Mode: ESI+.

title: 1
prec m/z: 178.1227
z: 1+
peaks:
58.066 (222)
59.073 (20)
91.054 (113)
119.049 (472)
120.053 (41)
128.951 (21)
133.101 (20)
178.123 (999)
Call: The ion is C11H16NO+. Likely class: Benzene and substituted derivatives. Observed at 131 s.
Chance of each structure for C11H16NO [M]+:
  (3-formylphenyl)methyl-trimethylazanium, C[N+](C)(C)Cc1cccc(C=O)c1 (0.34)
  (2-formylphenyl)methyl-trimethylazanium, C[N+](C)(C)Cc1ccccc1C=O (0.27)
  trimethyl(phenacyl)azanium, C[N+](C)(C)CC(=O)c1ccccc1 (0.16)
  (4-formylphenyl)methyl-trimethylazanium, C[N+](C)(C)Cc1ccc(C=O)cc1 (0.04)
  other (0.19)
Peak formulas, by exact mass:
  58.066: C3H8N+
  91.054: C7H7+
  119.049: C8H7O+
  133.101: C10H13+
  178.123: precursor

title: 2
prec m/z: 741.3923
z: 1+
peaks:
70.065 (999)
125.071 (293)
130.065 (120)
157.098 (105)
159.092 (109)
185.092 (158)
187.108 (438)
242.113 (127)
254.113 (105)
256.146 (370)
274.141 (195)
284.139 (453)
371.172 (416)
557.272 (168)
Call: Ion C36H53N8O9+, likely [M+H]+ of C36H52N8O9; structure open. Likely class: Polypeptides. Observed at 164 s.
Peak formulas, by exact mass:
  70.065: C4H8N+
  125.071: C6H9N2O+
  130.065: C9H8N+
  157.098: C7H13N2O2+
  159.092: C10H11N2+
  185.092: C8H13N2O3+
  187.108: C8H15N2O3+
  284.139: C16H18N3O2+

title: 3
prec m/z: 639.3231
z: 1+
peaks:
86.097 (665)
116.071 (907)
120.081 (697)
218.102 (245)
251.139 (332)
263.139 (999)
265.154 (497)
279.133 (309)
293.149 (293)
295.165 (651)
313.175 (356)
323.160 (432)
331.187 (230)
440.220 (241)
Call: Ion C30H47N4O11+, likely [M+H]+ of C30H46N4O11; structure open. Likely class: Carboxylic acids and derivatives. Observed at 147 s.
Chance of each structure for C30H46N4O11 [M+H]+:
  CCC(C)C(NC(=O)C(NCC(=O)C(O)C(O)C(O)CO)C(C)O)C(=O)NC(Cc1ccccc1)C(=O)N1CCCC1C(=O)O (in silico) (0.22)
  other (0.78)
Peak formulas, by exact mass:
  86.097: C5H12N+
  116.071: C5H10NO2+
  120.081: C8H10N+
  218.102: C9H16NO5+
  251.139: C13H19N2O3+
  263.139: C14H19N2O3+
  265.154: C14H21N2O3+
  279.133: C14H19N2O4+
  293.149: C15H21N2O4+
  295.165: C15H23N2O4+
  313.175: C15H25N2O5+
  323.160: C16H23N2O5+
  331.187: C15H27N2O6+
  440.220: C26H32O6+•

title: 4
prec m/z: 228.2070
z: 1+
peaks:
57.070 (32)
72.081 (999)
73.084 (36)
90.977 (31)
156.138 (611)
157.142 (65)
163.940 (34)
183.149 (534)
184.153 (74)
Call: The ion is C12H26N3O+. Observed at 173 s.
Peak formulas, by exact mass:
  72.081: C4H10N+
  156.138: C9H18NO+
  183.149: C10H19N2O+

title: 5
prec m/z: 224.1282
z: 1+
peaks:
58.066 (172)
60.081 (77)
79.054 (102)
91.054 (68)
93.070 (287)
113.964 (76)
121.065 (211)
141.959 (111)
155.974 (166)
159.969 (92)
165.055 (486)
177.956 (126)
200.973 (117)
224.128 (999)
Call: The ion is C12H18NO3+. Observed at 132 s.
Peak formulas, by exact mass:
  58.066: C3H8N+
  60.081: C3H10N+
  79.054: C6H7+
  91.054: C7H7+
  93.070: C7H9+
  121.065: C8H9O+
  165.055: C9H9O3+
  224.128: precursor

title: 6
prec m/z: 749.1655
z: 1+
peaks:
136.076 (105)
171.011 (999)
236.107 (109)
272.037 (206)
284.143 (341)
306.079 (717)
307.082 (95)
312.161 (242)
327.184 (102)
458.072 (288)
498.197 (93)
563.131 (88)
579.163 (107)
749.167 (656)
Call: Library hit: Acid Blue 9; C37H36N2O9S3; [M+H]+; CCN(Cc1cccc(S(=O)(=O)[O-])c1)c1ccc(C(=C2C=CC(=[N+](CC)Cc3cccc(S(=O)(=O)O)c3)C=C2)c2ccccc2S(=O)(=O)O)cc1. Belongs to Benzenoids > Benzene and substituted derivatives. Observed at 183 s.
Peak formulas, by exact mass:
  136.076: C8H10NO+
  171.011: C7H7O3S+
  236.107: C16H14NO+
  272.037: C14H10NO3S+
  284.143: C21H18N+
  306.079: C15H16NO4S+
  498.197: C27H32NO6S+
  749.167: precursor

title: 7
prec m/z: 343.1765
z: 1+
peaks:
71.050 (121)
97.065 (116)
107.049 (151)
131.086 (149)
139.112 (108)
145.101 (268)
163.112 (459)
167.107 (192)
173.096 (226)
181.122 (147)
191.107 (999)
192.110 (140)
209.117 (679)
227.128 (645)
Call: The ion is C17H27O7+. Observed at 183 s.
Peak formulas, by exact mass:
  71.050: C4H7O+
  97.065: C6H9O+
  107.049: C7H7O+
  131.086: C10H11+
  139.112: C9H15O+
  145.101: C11H13+
  163.112: C11H15O+
  167.107: C10H15O2+
  173.096: C12H13O+
  181.122: C11H17O2+
  191.107: C12H15O2+
  209.117: C12H17O3+
  227.128: C12H19O4+

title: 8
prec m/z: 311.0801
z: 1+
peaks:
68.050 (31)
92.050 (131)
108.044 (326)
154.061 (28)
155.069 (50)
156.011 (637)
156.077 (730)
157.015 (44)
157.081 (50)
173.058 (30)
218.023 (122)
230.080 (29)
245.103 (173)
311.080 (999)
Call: [M+H]+, C12H14N4O4S, COc1cc(NS(=O)(=O)c2ccc(N)cc2)nc(OC)n1, Sulfadimethoxine [level 2] Ambiguous: Sulfadoxine (COc1ncnc(NS(=O)(=O)c2ccc(N)cc2)c1OC) fits too. Belongs to Benzenoids / Benzene and substituted derivatives. Observed at 185 s.
Peak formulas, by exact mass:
  92.050: C6H6N+
  108.044: C6H6NO+
  154.061: C6H8N3O2+
  156.011: C6H6NO2S+
  156.077: C6H10N3O2+
  218.023: C6H8N3O4S+
  245.103: C12H13N4O2+
  311.080: precursor

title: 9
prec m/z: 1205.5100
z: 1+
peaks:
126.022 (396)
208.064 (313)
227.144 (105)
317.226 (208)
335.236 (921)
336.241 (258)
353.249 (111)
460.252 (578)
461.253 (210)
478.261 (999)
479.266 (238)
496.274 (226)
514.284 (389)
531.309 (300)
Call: Unassigned. Observed at 180 s.

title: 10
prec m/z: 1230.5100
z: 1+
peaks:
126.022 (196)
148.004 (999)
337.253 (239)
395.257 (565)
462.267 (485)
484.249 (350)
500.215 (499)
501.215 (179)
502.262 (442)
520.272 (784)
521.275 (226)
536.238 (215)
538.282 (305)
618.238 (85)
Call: Unassigned. Observed at 185 s.

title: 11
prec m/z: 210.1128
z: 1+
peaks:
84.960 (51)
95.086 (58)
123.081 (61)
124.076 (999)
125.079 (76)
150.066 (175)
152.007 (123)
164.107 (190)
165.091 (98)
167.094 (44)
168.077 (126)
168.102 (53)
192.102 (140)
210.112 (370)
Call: The ion is C11H16NO3+. Observed at 158 s.
Peak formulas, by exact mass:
  95.086: C7H11+
  123.081: C8H11O+
  124.076: C7H10NO+
  164.107: C10H14NO+
  165.091: C10H13O2+
  168.102: C9H14NO2+
  192.102: C11H14NO2+
  210.112: precursor

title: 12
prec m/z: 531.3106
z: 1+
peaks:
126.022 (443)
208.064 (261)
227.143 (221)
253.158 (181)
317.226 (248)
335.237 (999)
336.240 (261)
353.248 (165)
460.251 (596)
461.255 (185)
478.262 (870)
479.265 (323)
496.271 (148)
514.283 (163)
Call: The ion is C26H47N2O7S+. Likely class: Steroids and steroid derivatives. Observed at 179 s.
Peak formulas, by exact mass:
  126.022: C2H8NO3S+
  208.064: C7H14NO4S+
  227.143: C16H19O+
  460.251: C26H38NO4S+
  478.262: C26H40NO5S+
  496.271: C26H42NO6S+
  514.283: C26H44NO7S+

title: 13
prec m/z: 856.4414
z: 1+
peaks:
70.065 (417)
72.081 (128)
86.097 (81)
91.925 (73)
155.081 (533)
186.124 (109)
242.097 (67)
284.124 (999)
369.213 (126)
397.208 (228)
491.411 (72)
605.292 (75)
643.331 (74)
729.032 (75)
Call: Ion C37H62N9O14+, likely [M+H]+ of C37H61N9O14; structure open. Observed at 132 s.
Peak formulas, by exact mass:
  70.065: C4H8N+
  72.081: C4H10N+
  86.097: C5H12N+
  155.081: C7H11N2O2+
  186.124: C8H16N3O2+

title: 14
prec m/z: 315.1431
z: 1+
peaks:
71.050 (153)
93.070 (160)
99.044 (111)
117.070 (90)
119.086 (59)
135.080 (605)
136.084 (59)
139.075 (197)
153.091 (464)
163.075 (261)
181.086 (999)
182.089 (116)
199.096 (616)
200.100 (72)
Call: The ion is C15H23O7+. Another ion of the same compound would help confirm this. Observed at 152 s.
Peak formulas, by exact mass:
  71.050: C4H7O+
  93.070: C7H9+
  99.044: C5H7O2+
  117.070: C9H9+
  119.086: C9H11+
  135.080: C9H11O+
  139.075: C8H11O2+
  153.091: C9H13O2+
  163.075: C10H11O2+
  181.086: C10H13O3+
  199.096: C10H15O4+

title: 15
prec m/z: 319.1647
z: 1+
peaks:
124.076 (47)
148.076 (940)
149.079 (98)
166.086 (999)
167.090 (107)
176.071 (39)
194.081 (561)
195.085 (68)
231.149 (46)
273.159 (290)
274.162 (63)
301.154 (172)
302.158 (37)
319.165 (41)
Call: The ion is C17H23N2O4+. Observed at 178 s.
Peak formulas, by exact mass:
  124.076: C7H10NO+
  148.076: C9H10NO+
  166.086: C9H12NO2+
  194.081: C10H12NO3+
  231.149: C14H19N2O+
  273.159: C16H21N2O2+
  301.154: C17H21N2O3+
  319.165: precursor

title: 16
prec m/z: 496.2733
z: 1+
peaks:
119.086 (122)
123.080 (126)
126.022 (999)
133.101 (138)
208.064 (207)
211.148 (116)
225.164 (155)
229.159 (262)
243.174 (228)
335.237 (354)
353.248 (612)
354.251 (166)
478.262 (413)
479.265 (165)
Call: Ion C26H42NO6S+, likely [M+H]+ of C26H41NO6S; structure open. Likely class: Steroids and steroid derivatives. Observed at 174 s.
Chance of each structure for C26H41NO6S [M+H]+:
  CC(CCC(=O)NCCS(=O)(=O)O)C1CCC2C3CCC4CC(=O)CCC4(C)C3=CC(O)C12C (in silico) (0.12)
  CC(CCC(=O)NCCS(=O)(=O)O)C1CCC2C3CC(O)C4=CC(=O)CCC4(C)C3CCC12C (in silico) (0.04)
  other (0.84)
Peak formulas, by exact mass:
  119.086: C9H11+
  123.080: C8H11O+
  126.022: C2H8NO3S+
  133.101: C10H13+
  208.064: C7H14NO4S+
  211.148: C16H19+
  225.164: C17H21+
  229.159: C16H21O+
  243.174: C17H23O+
  335.237: C24H31O+
  353.248: C24H33O2+
  478.262: C26H40NO5S+

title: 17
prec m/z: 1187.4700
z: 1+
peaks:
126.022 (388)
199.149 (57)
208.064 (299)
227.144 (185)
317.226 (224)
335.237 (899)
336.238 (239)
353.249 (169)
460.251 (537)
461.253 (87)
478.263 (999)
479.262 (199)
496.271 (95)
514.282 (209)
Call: Unassigned. Observed at 180 s.

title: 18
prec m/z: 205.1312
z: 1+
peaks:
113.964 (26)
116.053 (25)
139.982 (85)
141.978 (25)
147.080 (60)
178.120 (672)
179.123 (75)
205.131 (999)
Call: The ion is C10H18N2NaO+. Observed at 174 s.
Peak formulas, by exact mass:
  178.120: C9H17NNaO+
  205.131: precursor

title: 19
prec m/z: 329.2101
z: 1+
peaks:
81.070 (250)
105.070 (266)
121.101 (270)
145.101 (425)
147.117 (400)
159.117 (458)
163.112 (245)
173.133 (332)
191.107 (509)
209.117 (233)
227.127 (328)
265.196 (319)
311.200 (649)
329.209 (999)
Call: The ion is C21H29O3+. Observed at 173 s.
Peak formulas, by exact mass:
  81.070: C6H9+
  105.070: C8H9+
  121.101: C9H13+
  145.101: C11H13+
  147.117: C11H15+
  159.117: C12H15+
  163.112: C11H15O+
  173.133: C13H17+
  191.107: C12H15O2+
  209.117: C12H17O3+
  265.196: C20H25+
  311.200: C21H27O2+
  329.209: precursor

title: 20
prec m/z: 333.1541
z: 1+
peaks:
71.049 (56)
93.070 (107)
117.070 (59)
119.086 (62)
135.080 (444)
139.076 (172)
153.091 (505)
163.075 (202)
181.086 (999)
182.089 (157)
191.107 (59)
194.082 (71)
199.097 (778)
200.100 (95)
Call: Ion C15H25O8+, likely [M+H]+ of C15H24O8; structure open. Observed at 153 s.
Peak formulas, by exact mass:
  71.049: C4H7O+
  93.070: C7H9+
  117.070: C9H9+
  119.086: C9H11+
  135.080: C9H11O+
  139.076: C8H11O2+
  153.091: C9H13O2+
  163.075: C10H11O2+
  181.086: C10H13O3+
  191.107: C12H15O2+
  199.097: C10H15O4+

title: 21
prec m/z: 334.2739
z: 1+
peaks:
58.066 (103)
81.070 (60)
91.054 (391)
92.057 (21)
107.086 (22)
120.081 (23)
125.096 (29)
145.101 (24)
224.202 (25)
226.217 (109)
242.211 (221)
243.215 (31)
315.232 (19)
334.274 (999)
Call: Ion C21H36NO2+, likely [M]+ of C21H36NO2; structure open. Observed at 171 s.
Chance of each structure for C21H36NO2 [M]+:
  C[N+](C)(CCCCCCCCCCCC(=O)O)Cc1ccccc1 (in silico) (0.22)
  other (0.78)
Peak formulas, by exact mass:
  58.066: C3H8N+
  81.070: C6H9+
  91.054: C7H7+
  107.086: C8H11+
  120.081: C8H10N+
  125.096: C8H13O+
  145.101: C11H13+
  224.202: C14H26NO+
  226.217: C14H28NO+
  242.211: C14H28NO2+
  334.274: precursor

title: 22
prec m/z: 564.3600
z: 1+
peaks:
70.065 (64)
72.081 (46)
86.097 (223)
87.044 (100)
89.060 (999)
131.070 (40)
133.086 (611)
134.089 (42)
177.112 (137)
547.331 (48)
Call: The ion is C24H54NO13+. Likely class: Organooxygen compounds. Observed at 145 s.
Peak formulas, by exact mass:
  87.044: C4H7O2+
  89.060: C4H9O2+
  131.070: C6H11O3+
  133.086: C6H13O3+
  177.112: C8H17O4+
  547.331: C24H51O13+

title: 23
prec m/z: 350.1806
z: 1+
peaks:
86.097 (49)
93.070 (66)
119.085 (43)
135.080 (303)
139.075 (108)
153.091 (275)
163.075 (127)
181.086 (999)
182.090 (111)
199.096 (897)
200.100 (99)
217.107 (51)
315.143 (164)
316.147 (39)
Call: Ion C15H28NO8+, likely [M+NH4]+ of C15H24O8; structure open. Observed at 153 s.
Peak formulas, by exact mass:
  93.070: C7H9+
  119.085: C9H11+
  135.080: C9H11O+
  139.075: C8H11O2+
  153.091: C9H13O2+
  163.075: C10H11O2+
  181.086: C10H13O3+
  199.096: C10H15O4+
  217.107: C10H17O5+
  315.143: C15H23O7+

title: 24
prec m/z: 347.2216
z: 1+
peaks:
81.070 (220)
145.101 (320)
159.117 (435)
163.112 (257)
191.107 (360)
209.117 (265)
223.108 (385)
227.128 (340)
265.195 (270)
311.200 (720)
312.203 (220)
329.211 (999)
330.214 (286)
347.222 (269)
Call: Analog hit: Digitoxigenin | CC12CCC(O)CC1CCC1C2CCC2(C)C(C3=CC(=O)OC3)CCC12O | [M+H]+ | delta -28.0313 | -C2H4. Formula C21H30O4, [M+H]+. The link is tentative. Observed at 172 s.
Peak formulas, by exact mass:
  81.070: C6H9+
  145.101: C11H13+
  159.117: C12H15+
  265.195: C20H25+
  311.200: C21H27O2+
  329.211: C21H29O3+
  347.222: precursor

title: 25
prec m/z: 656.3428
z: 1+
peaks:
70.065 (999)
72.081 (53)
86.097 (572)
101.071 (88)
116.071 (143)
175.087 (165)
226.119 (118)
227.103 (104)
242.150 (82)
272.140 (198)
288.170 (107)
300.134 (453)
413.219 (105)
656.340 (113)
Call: Ion C32H46N7O8+, likely [M+H]+ of C32H45N7O8; structure open. Likely class: Polypeptides. Observed at 148 s.
Chance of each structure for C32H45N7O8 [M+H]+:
  CC(C)CC(NC(=O)C(Cc1c[nH]c2ccc(O)cc12)NC(=O)C1CCCN1)C(=O)NC(CCC(N)=O)C(=O)N1CCCC1C(=O)O (in silico) (0.11)
  CCC(C)C(NC(=O)C(Cc1c[nH]c2ccc(O)cc12)NC(=O)C1CCCN1)C(=O)NC(CCC(N)=O)C(=O)N1CCCC1C(=O)O (in silico) (0.03)
  other (0.86)
Peak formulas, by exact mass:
  70.065: C4H8N+
  72.081: C4H10N+
  86.097: C5H12N+
  101.071: C4H9N2O+
  116.071: C5H10NO2+
  175.087: C10H11N2O+
  226.119: C10H16N3O3+
  242.150: C11H20N3O3+
  272.140: C15H18N3O2+
  288.170: C16H22N3O2+
  300.134: C16H18N3O3+
  656.340: precursor

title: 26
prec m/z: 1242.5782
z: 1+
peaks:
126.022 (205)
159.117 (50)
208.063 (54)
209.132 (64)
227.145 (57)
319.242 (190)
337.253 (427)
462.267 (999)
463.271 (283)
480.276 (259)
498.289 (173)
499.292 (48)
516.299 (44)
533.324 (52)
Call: Unassigned. Observed at 187 s.

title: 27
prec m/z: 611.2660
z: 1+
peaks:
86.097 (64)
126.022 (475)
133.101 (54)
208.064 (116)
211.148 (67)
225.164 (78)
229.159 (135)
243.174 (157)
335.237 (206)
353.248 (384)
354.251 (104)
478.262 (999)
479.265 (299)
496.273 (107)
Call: Ion C26H47N2O10S2+, likely [M+NH4]+ of C26H43NO10S2; structure open. Likely class: Steroids and steroid derivatives. Observed at 174 s.
Chance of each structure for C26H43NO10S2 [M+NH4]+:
  Taurocholenate sulfate, CC(C=CC(=O)NCCS(=O)(=O)O)C1CCC2C3C(O)CC4CC(OS(=O)(=O)O)CCC4(C)C3CC(O)C12C (0.10)
  CC(CCC(=O)NCCS(=O)(=O)O)C1CCC2C3C(OS(=O)(=O)O)CC4CC(=O)CCC4(C)C3CC(O)C12C (in silico) (0.07)
  CC(CCC(=O)NCCS(=O)(=O)O)C1CCC2C3C(O)CC4CC(=O)CCC4(C)C3CC(OS(=O)(=O)O)C12C (in silico) (0.04)
  other (0.79)
Peak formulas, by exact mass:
  86.097: C5H12N+
  126.022: C2H8NO3S+
  133.101: C10H13+
  208.064: C7H14NO4S+
  211.148: C16H19+
  225.164: C17H21+
  229.159: C16H21O+
  243.174: C17H23O+
  478.262: C22H40NO10+

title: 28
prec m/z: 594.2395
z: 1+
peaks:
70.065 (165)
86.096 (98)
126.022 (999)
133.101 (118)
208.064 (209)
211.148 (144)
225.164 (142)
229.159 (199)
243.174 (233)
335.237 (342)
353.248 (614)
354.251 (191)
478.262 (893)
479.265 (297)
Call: Ion C26H44NO10S2+, likely [M+H]+ of C26H43NO10S2; structure open. Likely class: Steroids and steroid derivatives. Observed at 174 s.
Chance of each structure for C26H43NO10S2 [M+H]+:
  CC(CCC(=O)NCCS(=O)(=O)O)C1CCC2C3C(OS(=O)(=O)O)CC4CC(=O)CCC4(C)C3CC(O)C12C (in silico) (0.08)
  CC(CCC(=O)NCCS(=O)(=O)O)C1CCC2C3C(O)C=C4CC(OS(=O)(=O)O)CCC4(C)C3CC(O)C12C (0.07)
  CC(CCC(=O)NCCS(=O)(=O)O)C1CCC2C3C(O)CC4CC(=O)CCC4(C)C3CC(OS(=O)(=O)O)C12C (in silico) (0.06)
  other (0.79)
Peak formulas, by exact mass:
  70.065: C4H8N+
  86.096: C5H12N+
  126.022: C2H8NO3S+
  133.101: C10H13+
  208.064: C7H14NO4S+
  211.148: C16H19+
  225.164: C17H21+
  229.159: C16H21O+
  243.174: C17H23O+
  335.237: C24H31O+
  353.248: C24H33O2+
  478.262: C22H40NO10+

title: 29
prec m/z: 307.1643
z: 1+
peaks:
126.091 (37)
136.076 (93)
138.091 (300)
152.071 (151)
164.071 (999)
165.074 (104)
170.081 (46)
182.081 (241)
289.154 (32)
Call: The ion is C16H23N2O4+. Observed at 150 s.
Peak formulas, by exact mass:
  136.076: C8H10NO+
  138.091: C8H12NO+
  152.071: C8H10NO2+
  164.071: C9H10NO2+
  170.081: C8H12NO3+
  182.081: C9H12NO3+

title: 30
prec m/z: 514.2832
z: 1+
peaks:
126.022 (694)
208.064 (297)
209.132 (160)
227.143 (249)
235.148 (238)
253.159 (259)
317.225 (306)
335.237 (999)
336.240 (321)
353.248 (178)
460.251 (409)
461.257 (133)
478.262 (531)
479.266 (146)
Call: The ion is C26H44NO7S+. Likely class: Steroids and steroid derivatives. Observed at 180 s.
Peak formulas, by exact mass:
  126.022: C2H8NO3S+
  208.064: C7H14NO4S+
  209.132: C16H17+
  227.143: C16H19O+
  235.148: C18H19+
  253.159: C18H21O+
  317.225: C24H29+
  335.237: C24H31O+
  353.248: C24H33O2+
  460.251: C26H38NO4S+
  478.262: C26H40NO5S+

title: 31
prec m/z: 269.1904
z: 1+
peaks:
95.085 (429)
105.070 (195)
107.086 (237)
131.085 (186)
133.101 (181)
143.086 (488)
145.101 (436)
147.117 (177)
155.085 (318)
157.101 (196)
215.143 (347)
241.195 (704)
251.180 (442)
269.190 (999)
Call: The ion is C19H25O+. Observed at 155 s.
Peak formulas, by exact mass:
  95.085: C7H11+
  105.070: C8H9+
  107.086: C8H11+
  131.085: C10H11+
  133.101: C10H13+
  143.086: C11H11+
  145.101: C11H13+
  147.117: C11H15+
  155.085: C12H11+
  157.101: C12H13+
  215.143: C15H19O+
  241.195: C18H25+
  251.180: C19H23+
  269.190: precursor

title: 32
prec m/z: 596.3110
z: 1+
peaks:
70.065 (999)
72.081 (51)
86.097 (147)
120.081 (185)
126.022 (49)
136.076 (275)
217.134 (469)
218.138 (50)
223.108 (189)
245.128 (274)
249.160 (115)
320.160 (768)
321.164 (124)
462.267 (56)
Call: Ion C31H42N5O7+, likely [M+H]+ of C31H41N5O7; structure open. Observed at 167 s.
Chance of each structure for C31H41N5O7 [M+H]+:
  CCC(C)C(NC(=O)C(N)Cc1ccc(O)cc1)C(=O)N1CCCC1C(=O)NC(Cc1ccccc1)C(=O)NCC(=O)O (in silico) (0.16)
  CC(C)CC(NC(=O)C(N)Cc1ccc(O)cc1)C(=O)N1CCCC1C(=O)NC(Cc1ccccc1)C(=O)NCC(=O)O (in silico) (0.03)
  other (0.81)
Peak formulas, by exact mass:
  70.065: C4H8N+
  72.081: C4H10N+
  86.097: C5H12N+
  120.081: C8H10N+
  136.076: C8H10NO+
  217.134: C13H17N2O+
  223.108: C11H15N2O3+
  245.128: C14H17N2O2+
  249.160: C14H21N2O2+
  320.160: C16H22N3O4+

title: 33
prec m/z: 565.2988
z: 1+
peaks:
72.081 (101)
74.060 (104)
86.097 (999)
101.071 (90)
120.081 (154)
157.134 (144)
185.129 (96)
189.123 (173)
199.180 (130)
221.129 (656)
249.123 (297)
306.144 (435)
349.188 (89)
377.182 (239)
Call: Ion C26H41N6O8+, likely [M+H]+ of C26H40N6O8; structure open. Observed at 136 s.
Peak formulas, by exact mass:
  72.081: C4H10N+
  74.060: C3H8NO+
  86.097: C5H12N+
  101.071: C4H9N2O+
  120.081: C8H10N+
  157.134: C8H17N2O+
  185.129: C9H17N2O2+
  189.123: C8H17N2O3+
  199.180: C11H23N2O+
  221.129: C12H17N2O2+
  249.123: C13H17N2O3+
  306.144: C15H20N3O4+
  377.182: C18H25N4O5+

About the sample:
Organism or sample type: Mus musculus
MS platform: Q Exactive
Study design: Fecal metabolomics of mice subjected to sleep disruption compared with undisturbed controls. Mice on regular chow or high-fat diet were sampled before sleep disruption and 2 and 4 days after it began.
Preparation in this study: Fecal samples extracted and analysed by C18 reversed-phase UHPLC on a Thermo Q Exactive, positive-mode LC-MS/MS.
Sample metadata: method: C18 RP UHPLC, Q Exactive, positive mode; time: day 4 of sleep disruption; medium: high-fat diet; latitude and longitude as deposited: 42.06 N, 87.67 W; treatment: sleep disruption; strain: C57BL/6N; material: feces
Title: ONR MouseStudy
Tags: Sleep Disruption
